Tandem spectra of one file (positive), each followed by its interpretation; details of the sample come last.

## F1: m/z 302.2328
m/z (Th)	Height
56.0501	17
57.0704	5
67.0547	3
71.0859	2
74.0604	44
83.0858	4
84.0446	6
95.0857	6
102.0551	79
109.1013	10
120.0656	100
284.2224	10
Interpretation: Composition C16H32NO4+; not identified further. Eluted at 11.2 min.
Assigned peaks: 56.0501: C3H6N+; 57.0704: C4H9+; 74.0604: C3H8NO+; 83.0858: C6H11+; 84.0446: C4H6NO+; 95.0857: C7H11+; 102.0551: C4H8NO2+; 109.1013: C8H13+; 120.0656: C4H10NO3+; 284.2224: C16H30NO3+ loss of H2O

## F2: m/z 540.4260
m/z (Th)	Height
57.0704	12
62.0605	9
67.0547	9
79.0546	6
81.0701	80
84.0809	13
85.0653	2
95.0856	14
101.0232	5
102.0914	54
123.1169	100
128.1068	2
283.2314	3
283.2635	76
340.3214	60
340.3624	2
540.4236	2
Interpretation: Composition C31H58NO6+; not identified further. Eluted at 11.3 min.
Assigned peaks: 57.0704: C4H9+; 62.0605: C2H8NO+; 67.0547: C5H7+; 79.0546: C6H7+; 81.0701: C6H9+; 84.0809: C5H10N+; 95.0856: C7H11+; 101.0232: C4H5O3+; 102.0914: C5H12NO+; 123.1169: C9H15+; 283.2635: C18H35O2+; 340.3214: C21H42NO2+; 540.4236: C31H58NO6+ precursor

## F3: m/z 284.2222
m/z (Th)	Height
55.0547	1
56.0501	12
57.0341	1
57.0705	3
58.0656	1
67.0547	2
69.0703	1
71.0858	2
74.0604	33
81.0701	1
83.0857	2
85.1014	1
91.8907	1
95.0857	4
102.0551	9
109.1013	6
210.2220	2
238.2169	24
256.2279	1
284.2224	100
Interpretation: Composition C16H30NO3+; not identified further. Eluted at 11.3 min.
Assigned peaks: 56.0501: C3H6N+; 57.0705: C4H9+; 67.0547: C5H7+; 71.0858: C5H11+; 74.0604: C3H8NO+; 81.0701: C6H9+; 83.0857: C6H11+; 95.0857: C7H11+; 102.0551: C4H8NO2+; 109.1013: C8H13+; 210.2220: C14H28N+ loss of C2H2O3; 238.2169: C15H28NO+ loss of CH2O2; 284.2224: C16H30NO3+ precursor

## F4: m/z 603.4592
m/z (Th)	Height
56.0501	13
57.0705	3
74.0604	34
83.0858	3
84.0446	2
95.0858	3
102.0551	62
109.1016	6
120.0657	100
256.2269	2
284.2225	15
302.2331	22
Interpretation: Composition C32H63N2O8+; not identified further. Eluted at 11.3 min.
Assigned peaks: 56.0501: C3H6N+; 74.0604: C3H8NO+; 102.0551: C4H8NO2+; 109.1016: C8H13+; 120.0657: C4H10NO3+; 284.2225: C16H30NO3+; 302.2331: C16H32NO4+
Chance of each structure for C16H31NO4 [2M+H]+: 0.30 Thr-C12:0, CCCCCCCCCCCC(=O)NC(C(=O)O)C(C)O; 0.70 none of these

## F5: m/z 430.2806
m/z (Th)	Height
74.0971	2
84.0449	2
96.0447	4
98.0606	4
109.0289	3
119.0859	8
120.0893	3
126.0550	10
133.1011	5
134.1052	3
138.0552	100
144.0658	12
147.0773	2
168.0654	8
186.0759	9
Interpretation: Composition C22H40NO7+; not identified further. Eluted at 11.4 min.
Assigned peaks: 96.0447: C5H6NO+; 98.0606: C5H8NO+; 119.0859: C9H11+; 126.0550: C6H8NO2+; 133.1011: C10H13+; 138.0552: C7H8NO2+; 144.0658: C6H10NO3+; 168.0654: C8H10NO3+; 186.0759: C8H12NO4+
Chance of each structure for C22H41NO8 [M+H-H2O]+: 0.09 CCCCCCCCCCCC(O)CC(=O)OC1C(O)C(CO)OC(O)C1NC(C)=O; 0.91 none of these

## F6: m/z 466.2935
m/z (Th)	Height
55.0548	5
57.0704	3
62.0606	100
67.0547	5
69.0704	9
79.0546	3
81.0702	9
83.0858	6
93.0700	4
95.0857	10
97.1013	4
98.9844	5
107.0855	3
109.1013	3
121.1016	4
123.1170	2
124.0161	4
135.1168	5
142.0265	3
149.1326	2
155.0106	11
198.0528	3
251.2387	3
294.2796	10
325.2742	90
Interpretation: LPE 17:1, C22H44NO7P, [M+H]+; lysophosphatidylethanolamine by its class-specific fragments. Eluted at 11.5 min.
Assigned peaks: 55.0548: C4H7+; 62.0606: C2H8NO+; 67.0547: C5H7+; 69.0704: C5H9+; 81.0702: C6H9+; 83.0858: C6H11+; 95.0857: C7H11+; 98.9844: H4O4P+; 121.1016: C9H13+; 135.1168: C10H15+; 155.0106: C3H8O5P+; 294.2796: C19H36NO+; 325.2742: C20H37O3+

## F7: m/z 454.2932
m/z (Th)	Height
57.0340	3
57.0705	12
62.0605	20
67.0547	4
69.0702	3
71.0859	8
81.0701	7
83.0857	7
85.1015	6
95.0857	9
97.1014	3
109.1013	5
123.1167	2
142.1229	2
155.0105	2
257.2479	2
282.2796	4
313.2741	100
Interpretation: Level 3: LPE 16:0 | C21H44NO7P | [M+H]+. Eluted at 11.5 min.
Assigned peaks: 57.0705: C4H9+; 62.0605: C2H8NO+; 71.0859: C5H11+; 81.0701: C6H9+; 83.0857: C6H11+; 85.1015: C6H13+; 95.0857: C7H11+; 109.1013: C8H13+; 313.2741: C19H37O3+

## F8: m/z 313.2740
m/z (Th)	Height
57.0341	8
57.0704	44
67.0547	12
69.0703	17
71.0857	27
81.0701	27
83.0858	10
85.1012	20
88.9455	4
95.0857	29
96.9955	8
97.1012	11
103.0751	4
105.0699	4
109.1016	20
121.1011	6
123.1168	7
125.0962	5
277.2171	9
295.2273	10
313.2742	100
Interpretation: Composition C19H37O3+; not identified further. Possibly formed in the source. Eluted at 11.5 min.
Assigned peaks: 57.0341: C3H5O+; 57.0704: C4H9+; 67.0547: C5H7+; 69.0703: C5H9+; 71.0857: C5H11+; 81.0701: C6H9+; 83.0858: C6H11+; 85.1012: C6H13+; 95.0857: C7H11+; 97.1012: C7H13+; 103.0751: C5H11O2+; 105.0699: C8H9+; 109.1016: C8H13+; 121.1011: C9H13+; 123.1168: C9H15+; 125.0962: C8H13O+; 313.2742: C19H37O3+ precursor

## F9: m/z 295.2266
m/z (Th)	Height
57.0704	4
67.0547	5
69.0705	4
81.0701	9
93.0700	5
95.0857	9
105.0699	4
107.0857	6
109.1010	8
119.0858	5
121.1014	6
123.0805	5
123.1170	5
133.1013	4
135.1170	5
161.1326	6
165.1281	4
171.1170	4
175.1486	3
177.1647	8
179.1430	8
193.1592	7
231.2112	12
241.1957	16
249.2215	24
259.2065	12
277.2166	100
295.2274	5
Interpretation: Composition C18H31O3+; not identified further. Eluted at 11.5 min.
Assigned peaks: 57.0704: C4H9+; 67.0547: C5H7+; 69.0705: C5H9+; 81.0701: C6H9+; 93.0700: C7H9+; 95.0857: C7H11+; 107.0857: C8H11+; 109.1010: C8H13+; 119.0858: C9H11+; 121.1014: C9H13+; 123.0805: C8H11O+; 123.1170: C9H15+; 135.1170: C10H15+; 161.1326: C12H17+; 177.1647: C13H21+; 179.1430: C12H19O+; 193.1592: C13H21O+; 231.2112: C17H27+ loss of CH2O2 + H2O; 241.1957: C18H25+ loss of 3 H2O; 249.2215: C17H29O+ loss of CH2O2; 259.2065: C18H27O+ loss of 2 H2O; 277.2166: C18H29O2+ loss of H2O; 295.2274: C18H31O3+ precursor

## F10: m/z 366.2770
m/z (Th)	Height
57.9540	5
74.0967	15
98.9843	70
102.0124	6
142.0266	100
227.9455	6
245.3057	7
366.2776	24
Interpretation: Likely formula C18H40NO4P ([M+H]+, ion C18H41NO4P+). Eluted at 11.6 min.
Assigned peaks: 74.0967: C4H12N+; 98.9843: H4O4P+; 142.0266: C2H9NO4P+; 366.2776: C18H41NO4P+ precursor
Chance of each structure for C18H40NO4P [M+H]+: 0.21 2-aminoethyl hexadecyl hydrogen phosphate, CCCCCCCCCCCCCCCCOP(=O)(O)OCCN; 0.79 none of these

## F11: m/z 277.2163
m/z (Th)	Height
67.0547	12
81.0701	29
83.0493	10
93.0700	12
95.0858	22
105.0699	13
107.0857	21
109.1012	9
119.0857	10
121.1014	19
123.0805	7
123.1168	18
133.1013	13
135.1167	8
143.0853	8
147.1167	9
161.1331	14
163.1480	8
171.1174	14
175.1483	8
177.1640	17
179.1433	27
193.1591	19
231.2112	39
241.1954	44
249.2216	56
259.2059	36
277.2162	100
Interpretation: Composition C18H29O2+; not identified further. May be an in-source fragment of F9. Eluted at 11.6 min.
Assigned peaks: 67.0547: C5H7+; 81.0701: C6H9+; 83.0493: C5H7O+; 93.0700: C7H9+; 95.0858: C7H11+; 105.0699: C8H9+; 107.0857: C8H11+; 109.1012: C8H13+; 119.0857: C9H11+; 121.1014: C9H13+; 123.0805: C8H11O+; 123.1168: C9H15+; 133.1013: C10H13+; 135.1167: C10H15+; 143.0853: C11H11+; 147.1167: C11H15+; 161.1331: C12H17+; 163.1480: C12H19+; 175.1483: C13H19+; 177.1640: C13H21+; 179.1433: C12H19O+ loss of C6H10O; 193.1591: C13H21O+ loss of C5H8O; 231.2112: C17H27+ loss of CH2O2; 241.1954: C18H25+ loss of 2 H2O; 249.2216: C17H29O+ loss of CO; 259.2059: C18H27O+ loss of H2O; 277.2162: C18H29O2+ precursor

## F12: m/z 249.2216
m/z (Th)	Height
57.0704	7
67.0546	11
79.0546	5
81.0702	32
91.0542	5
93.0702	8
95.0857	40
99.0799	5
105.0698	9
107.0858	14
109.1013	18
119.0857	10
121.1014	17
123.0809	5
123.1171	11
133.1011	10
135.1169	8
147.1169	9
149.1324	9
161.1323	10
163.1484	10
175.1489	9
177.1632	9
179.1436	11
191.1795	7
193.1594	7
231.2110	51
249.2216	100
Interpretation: Composition C17H29O+; not identified further. Eluted at 11.6 min.
Assigned peaks: 57.0704: C4H9+; 67.0546: C5H7+; 79.0546: C6H7+; 81.0702: C6H9+; 91.0542: C7H7+; 93.0702: C7H9+; 95.0857: C7H11+; 99.0799: C6H11O+; 105.0698: C8H9+; 107.0858: C8H11+; 109.1013: C8H13+; 119.0857: C9H11+; 121.1014: C9H13+; 123.0809: C8H11O+; 123.1171: C9H15+; 133.1011: C10H13+; 135.1169: C10H15+; 147.1169: C11H15+; 149.1324: C11H17+; 161.1323: C12H17+ loss of C5H12O; 163.1484: C12H19+ loss of C5H10O; 175.1489: C13H19+ loss of C4H10O; 177.1632: C13H21+ loss of C4H8O; 179.1436: C12H19O+ loss of C5H10; 191.1795: C14H23+ loss of C3H6O; 193.1594: C13H21O+ loss of C4H8; 231.2110: C17H27+ loss of H2O; 249.2216: C17H29O+ precursor

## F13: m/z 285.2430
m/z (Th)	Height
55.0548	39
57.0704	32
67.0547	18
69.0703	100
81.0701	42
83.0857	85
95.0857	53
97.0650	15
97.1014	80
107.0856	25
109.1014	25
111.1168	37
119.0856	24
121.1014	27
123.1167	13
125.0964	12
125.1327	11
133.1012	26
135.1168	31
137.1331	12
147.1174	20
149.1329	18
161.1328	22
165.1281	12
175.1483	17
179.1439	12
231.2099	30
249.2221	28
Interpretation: Level 3: related to the [M+H]+ ion of Methyl 12-hydroxyoctadecanoate, CCCCCCC(O)CCCCCCCCCCC(=O)OC, with -C2H6 (-30.0470 Da). Formula C17H32O3, [M+H]+. The link is tentative. Eluted at 11.6 min.
Assigned peaks: 55.0548: C4H7+; 57.0704: C4H9+; 67.0547: C5H7+; 69.0703: C5H9+; 81.0701: C6H9+; 83.0857: C6H11+; 95.0857: C7H11+; 97.0650: C6H9O+; 97.1014: C7H13+; 107.0856: C8H11+; 109.1014: C8H13+; 111.1168: C8H15+; 119.0856: C9H11+; 121.1014: C9H13+; 123.1167: C9H15+; 125.0964: C8H13O+; 125.1327: C9H17+; 133.1012: C10H13+; 135.1168: C10H15+; 137.1331: C10H17+; 147.1174: C11H15+; 149.1329: C11H17+

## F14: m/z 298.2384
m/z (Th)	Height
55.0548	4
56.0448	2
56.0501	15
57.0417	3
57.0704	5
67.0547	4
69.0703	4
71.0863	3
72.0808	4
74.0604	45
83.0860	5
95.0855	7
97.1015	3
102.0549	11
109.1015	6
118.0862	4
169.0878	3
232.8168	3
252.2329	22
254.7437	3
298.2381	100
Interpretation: Composition C17H32NO3+; not identified further. Eluted at 11.6 min.
Assigned peaks: 55.0548: C4H7+; 56.0501: C3H6N+; 57.0704: C4H9+; 67.0547: C5H7+; 69.0703: C5H9+; 71.0863: C5H11+; 72.0808: C4H10N+; 74.0604: C3H8NO+; 83.0860: C6H11+; 95.0855: C7H11+; 97.1015: C7H13+; 102.0549: C4H8NO2+; 109.1015: C8H13+; 118.0862: C5H12NO2+; 252.2329: C16H30NO+ loss of CH2O2; 298.2381: C17H32NO3+ precursor

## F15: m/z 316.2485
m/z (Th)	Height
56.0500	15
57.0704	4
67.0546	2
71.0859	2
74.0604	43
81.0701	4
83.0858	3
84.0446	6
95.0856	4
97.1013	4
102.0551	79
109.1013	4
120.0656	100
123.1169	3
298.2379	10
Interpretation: Composition C17H34NO4+; not identified further. Eluted at 11.6 min.
Assigned peaks: 56.0500: C3H6N+; 74.0604: C3H8NO+; 84.0446: C4H6NO+; 102.0551: C4H8NO2+; 109.1013: C8H13+; 120.0656: C4H10NO3+; 298.2379: C17H32NO3+ loss of H2O

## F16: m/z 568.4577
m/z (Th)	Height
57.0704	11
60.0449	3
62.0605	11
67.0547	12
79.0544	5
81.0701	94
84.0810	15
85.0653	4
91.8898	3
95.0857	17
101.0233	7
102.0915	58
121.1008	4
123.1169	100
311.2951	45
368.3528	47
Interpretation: Composition C33H62NO6+; not identified further. Eluted at 11.6 min.
Assigned peaks: 57.0704: C4H9+; 62.0605: C2H8NO+; 67.0547: C5H7+; 79.0544: C6H7+; 81.0701: C6H9+; 84.0810: C5H10N+; 95.0857: C7H11+; 101.0233: C4H5O3+; 102.0915: C5H12NO+; 121.1008: C9H13+; 123.1169: C9H15+; 311.2951: C20H39O2+; 368.3528: C23H46NO2+

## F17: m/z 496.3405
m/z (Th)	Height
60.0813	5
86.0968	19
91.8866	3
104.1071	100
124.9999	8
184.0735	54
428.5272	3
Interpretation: Level 3: LPC 16:0 | C24H50NO7P | [M+H]+. Eluted at 11.6 min.
Assigned peaks: 60.0813: C3H10N+; 86.0968: C5H12N+; 104.1071: C5H14NO+; 124.9999: C2H6O4P+; 184.0735: C5H15NO4P+

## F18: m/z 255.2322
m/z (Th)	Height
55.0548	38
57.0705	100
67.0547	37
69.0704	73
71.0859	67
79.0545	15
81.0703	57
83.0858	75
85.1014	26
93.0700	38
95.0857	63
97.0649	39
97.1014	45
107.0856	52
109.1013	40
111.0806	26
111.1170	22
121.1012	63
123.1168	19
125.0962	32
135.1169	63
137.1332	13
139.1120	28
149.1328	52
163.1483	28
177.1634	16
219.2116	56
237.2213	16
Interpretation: Composition C16H31O2+; not identified further. Likely class: Fatty Acyls. Eluted at 11.6 min.
Assigned peaks: 55.0548: C4H7+; 57.0705: C4H9+; 67.0547: C5H7+; 69.0704: C5H9+; 71.0859: C5H11+; 79.0545: C6H7+; 81.0703: C6H9+; 83.0858: C6H11+; 85.1014: C6H13+; 93.0700: C7H9+; 95.0857: C7H11+; 97.0649: C6H9O+; 97.1014: C7H13+; 107.0856: C8H11+; 109.1013: C8H13+; 111.0806: C7H11O+; 111.1170: C8H15+; 121.1012: C9H13+; 123.1168: C9H15+; 125.0962: C8H13O+; 135.1169: C10H15+; 137.1332: C10H17+; 139.1120: C9H15O+; 177.1634: C13H21+ loss of C3H10O2; 219.2116: C16H27+ loss of 2 H2O; 237.2213: C16H29O+ loss of H2O

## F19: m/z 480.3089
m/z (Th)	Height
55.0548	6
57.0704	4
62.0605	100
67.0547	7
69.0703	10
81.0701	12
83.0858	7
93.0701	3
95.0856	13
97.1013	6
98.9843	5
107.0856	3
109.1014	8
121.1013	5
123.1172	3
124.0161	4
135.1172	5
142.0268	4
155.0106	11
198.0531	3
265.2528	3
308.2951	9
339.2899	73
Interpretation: Fragments are those of a lysophosphatidylethanolamine. Mass fits LPE 18:1, C23H46NO7P, as [M+H]+. Eluted at 11.6 min.
Assigned peaks: 55.0548: C4H7+; 62.0605: C2H8NO+; 67.0547: C5H7+; 69.0703: C5H9+; 81.0701: C6H9+; 83.0858: C6H11+; 95.0856: C7H11+; 97.1013: C7H13+; 98.9843: H4O4P+; 109.1014: C8H13+; 121.1013: C9H13+; 124.0161: C2H7NO3P+; 135.1172: C10H15+; 155.0106: C3H8O5P+; 308.2951: C20H38NO+; 339.2899: C21H39O3+

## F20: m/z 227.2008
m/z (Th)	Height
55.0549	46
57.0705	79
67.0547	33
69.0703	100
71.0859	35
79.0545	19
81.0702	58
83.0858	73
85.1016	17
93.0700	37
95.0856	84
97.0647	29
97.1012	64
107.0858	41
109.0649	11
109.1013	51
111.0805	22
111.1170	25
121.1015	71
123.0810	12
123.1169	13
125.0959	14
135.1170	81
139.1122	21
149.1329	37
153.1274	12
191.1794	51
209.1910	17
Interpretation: Composition C14H27O2+; not identified further. Eluted at 11.8 min.
Assigned peaks: 55.0549: C4H7+; 57.0705: C4H9+; 67.0547: C5H7+; 69.0703: C5H9+; 71.0859: C5H11+; 79.0545: C6H7+; 81.0702: C6H9+; 83.0858: C6H11+; 85.1016: C6H13+; 93.0700: C7H9+; 95.0856: C7H11+; 97.0647: C6H9O+; 97.1012: C7H13+; 107.0858: C8H11+; 109.0649: C7H9O+; 109.1013: C8H13+; 111.0805: C7H11O+; 111.1170: C8H15+; 121.1015: C9H13+; 123.0810: C8H11O+; 123.1169: C9H15+; 125.0959: C8H13O+; 139.1122: C9H15O+ loss of C5H12O; 149.1329: C11H17+ loss of C3H10O2; 153.1274: C10H17O+ loss of C4H10O; 191.1794: C14H23+ loss of 2 H2O; 209.1910: C14H25O+ loss of H2O

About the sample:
Source given for the study: 818|Bacteroides thetaiotaomicron
Acquired on: Q Exactive
Sample metadata: medium: PSB; treatment: Fries extract; method: C18 reverse phase, positive mode, Q Exactive; extract: C18 SPE, methanol-water (1:1); time: 72 h
Data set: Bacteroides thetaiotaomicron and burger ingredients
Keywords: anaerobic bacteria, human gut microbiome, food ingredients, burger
